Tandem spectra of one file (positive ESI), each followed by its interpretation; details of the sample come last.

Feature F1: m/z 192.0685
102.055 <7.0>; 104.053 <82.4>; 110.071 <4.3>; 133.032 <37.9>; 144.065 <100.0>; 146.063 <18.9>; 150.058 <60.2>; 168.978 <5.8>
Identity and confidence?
Putatively N-acetyl-dl-methionine (C7H13NO3S, [M+H]+): OC(C)=NC(CCSC)C(=O)O Alternative with the same formula: CCCC(=O)NC(CS)C(=O)O. (Organic acids and derivatives > Carboxylic acids and derivatives). Retention time: 0.6 min.
Peak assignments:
m/z 150.058 C5H12NO2S+ (loss of C2H2O)
m/z 146.063 C6H12NOS+ (loss of CH2O2)
m/z 144.065 C6H10NO3+ (loss of CH4S)
m/z 133.032 C5H9O2S+ (loss of C2H5NO)
m/z 104.053 C4H10NS+ (loss of C3H4O3)
m/z 102.055 C4H8NO2+ (loss of C3H6OS)

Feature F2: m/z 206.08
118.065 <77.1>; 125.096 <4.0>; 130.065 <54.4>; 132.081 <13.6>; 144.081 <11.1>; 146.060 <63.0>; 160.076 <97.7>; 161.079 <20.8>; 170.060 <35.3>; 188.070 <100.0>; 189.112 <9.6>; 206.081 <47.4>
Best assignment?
Neutral formula C11H11NO3 ([M+H]+); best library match Indolelactic acid, SMILES O=C(O)C(O)Cc1c[nH]c2ccccc12. Class: Organoheterocyclic compounds > Indoles and derivatives. Retention time: 2.2 min.
Peak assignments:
m/z 206.081 precursor
m/z 188.070 C11H10NO2+ (loss of H2O)
m/z 170.060 C11H8NO+ (loss of 2 H2O)
m/z 160.076 C10H10NO+ (loss of CH2O2)
m/z 146.060 C9H8NO+ (loss of C2H4O2)
m/z 144.081 C10H10N+ (loss of CH2O3)
m/z 132.081 C9H10N+ (piece *Cc1c[nH]c2ccccc12)
m/z 130.065 C9H8N+ indolylmethyl (quinolinium)
m/z 118.065 C8H8N+ (piece *c1c[nH]c2ccccc12)

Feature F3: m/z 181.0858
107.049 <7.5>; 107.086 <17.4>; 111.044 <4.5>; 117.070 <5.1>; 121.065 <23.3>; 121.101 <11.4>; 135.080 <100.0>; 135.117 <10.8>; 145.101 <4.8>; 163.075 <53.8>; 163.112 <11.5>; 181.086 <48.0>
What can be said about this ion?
Tentative: 1-acetyl-2,4-dimethoxybenzene (C10H12O3, [M+H]+), COc1cc(OC)ccc1C(C)=O, or a close isomer. Belongs to Organic oxygen compounds / Organooxygen compounds. Retention time: 3.3 min.
Peak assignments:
m/z 181.086 precursor
m/z 163.075 C10H11O2+ (loss of H2O)
m/z 135.080 C9H11O+ (loss of CH2O2)
m/z 121.065 C8H9O+ (loss of C2H4O2)
m/z 107.049 C7H7O+ (loss of C3H6O2)

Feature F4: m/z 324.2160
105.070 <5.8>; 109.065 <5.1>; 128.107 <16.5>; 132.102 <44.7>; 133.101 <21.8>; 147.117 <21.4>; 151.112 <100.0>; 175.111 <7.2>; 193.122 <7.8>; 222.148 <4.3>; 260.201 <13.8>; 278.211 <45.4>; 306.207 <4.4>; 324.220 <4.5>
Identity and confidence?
C18H29NO4, [M+H]+: JA-L-Ile or an isomer (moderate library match). CCC=CCC1C(=O)CCC1CC(=O)NC(C(=O)O)C(C)CC. Retention time: 4.0 min.
Peak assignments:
m/z 324.220 precursor
m/z 306.207 C18H28NO3+ (loss of H2O)
m/z 278.211 C17H28NO2+ (loss of CH2O2)
m/z 260.201 C17H26NO+ (loss of CH2O2 + H2O)
m/z 222.148 C13H20NO2+
m/z 193.122 C12H17O2+
m/z 175.111 C12H15O+
m/z 151.112 C10H15O+
m/z 147.117 C11H15+
m/z 133.101 C10H13+
m/z 132.102 C6H14NO2+
m/z 128.107 C7H14NO+
m/z 109.065 C7H9O+
m/z 105.070 C8H9+

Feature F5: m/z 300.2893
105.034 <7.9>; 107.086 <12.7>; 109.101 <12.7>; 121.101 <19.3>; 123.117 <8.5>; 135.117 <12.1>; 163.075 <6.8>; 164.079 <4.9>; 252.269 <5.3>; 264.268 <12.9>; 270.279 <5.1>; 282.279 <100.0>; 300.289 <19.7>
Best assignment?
Level 3: C18H37NO2 | [M+H]+ | SPB 18:1;O2 or isomer. Class: sphingoid base. Retention time: 4.7 min.
Peak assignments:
m/z 300.289 precursor
m/z 282.279 C18H36NO+ (loss of H2O)
m/z 264.268 C18H34N+ (loss of 2 H2O)
m/z 252.269 C17H34N+ (loss of CH4O2)
m/z 135.117 C10H15+
m/z 123.117 C9H15+
m/z 109.101 C8H13+
m/z 107.086 C8H11+

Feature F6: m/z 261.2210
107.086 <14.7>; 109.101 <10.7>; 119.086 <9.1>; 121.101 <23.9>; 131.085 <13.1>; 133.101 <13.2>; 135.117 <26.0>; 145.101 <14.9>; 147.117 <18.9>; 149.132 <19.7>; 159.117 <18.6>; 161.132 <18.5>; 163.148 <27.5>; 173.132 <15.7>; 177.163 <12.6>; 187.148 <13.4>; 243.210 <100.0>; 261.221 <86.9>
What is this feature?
C18H30O2, seen as [M+H-H2O]+: FA 18:3. (fatty acid). Retention time: 5.2 min.
Peak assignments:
m/z 261.221 precursor
m/z 243.210 C18H27+ (loss of H2O)
m/z 187.148 C14H19+ (loss of C4H10O)
m/z 177.163 C13H21+ (loss of C5H8O)
m/z 173.132 C13H17+ (loss of C5H12O)
m/z 163.148 C12H19+ (loss of C6H10O)
m/z 161.132 C12H17+
m/z 159.117 C12H15+
m/z 149.132 C11H17+
m/z 147.117 C11H15+
m/z 145.101 C11H13+
m/z 135.117 C10H15+
m/z 133.101 C10H13+
m/z 131.085 C10H11+
m/z 119.086 C9H11+
m/z 109.101 C8H13+
m/z 107.086 C8H11+

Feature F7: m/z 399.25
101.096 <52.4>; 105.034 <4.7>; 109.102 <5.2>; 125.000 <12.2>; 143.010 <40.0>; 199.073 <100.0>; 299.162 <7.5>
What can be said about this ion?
Formula C18H39O7P, ion [M+H]+. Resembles Tri(butoxyethyl)phosphate (CCCCOCCOP(=O)(OCCOCCCC)OCCOCCCC) but not peak for peak; possibly an isomer. Retention time: 5.5 min.
Peak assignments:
m/z 299.162 C12H28O6P+
m/z 199.073 C6H16O5P+
m/z 143.010 C2H8O5P+
m/z 125.000 C2H6O4P+

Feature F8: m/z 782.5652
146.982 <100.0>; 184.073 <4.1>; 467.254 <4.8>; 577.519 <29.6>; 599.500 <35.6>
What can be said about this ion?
Level 3: C42H82NO8P | [M+Na]+ | PC 34:1 or isomer. Retention time: 6.9 min.
Peak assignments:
m/z 599.500 C37H68NaO4+
m/z 467.254 C23H41NaO6P+
m/z 146.982 C2H5NaO4P+

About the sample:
Listed for the study as a whole: Homo sapiens, Felis catus
Instrument: qExactive
Study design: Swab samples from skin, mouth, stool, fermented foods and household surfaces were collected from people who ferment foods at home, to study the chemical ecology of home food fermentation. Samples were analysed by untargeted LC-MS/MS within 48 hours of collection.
Extract: 70% methanol swab extract
Method: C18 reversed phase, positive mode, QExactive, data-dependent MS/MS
Study: Fermentation Festival Samples GNPS
Accession: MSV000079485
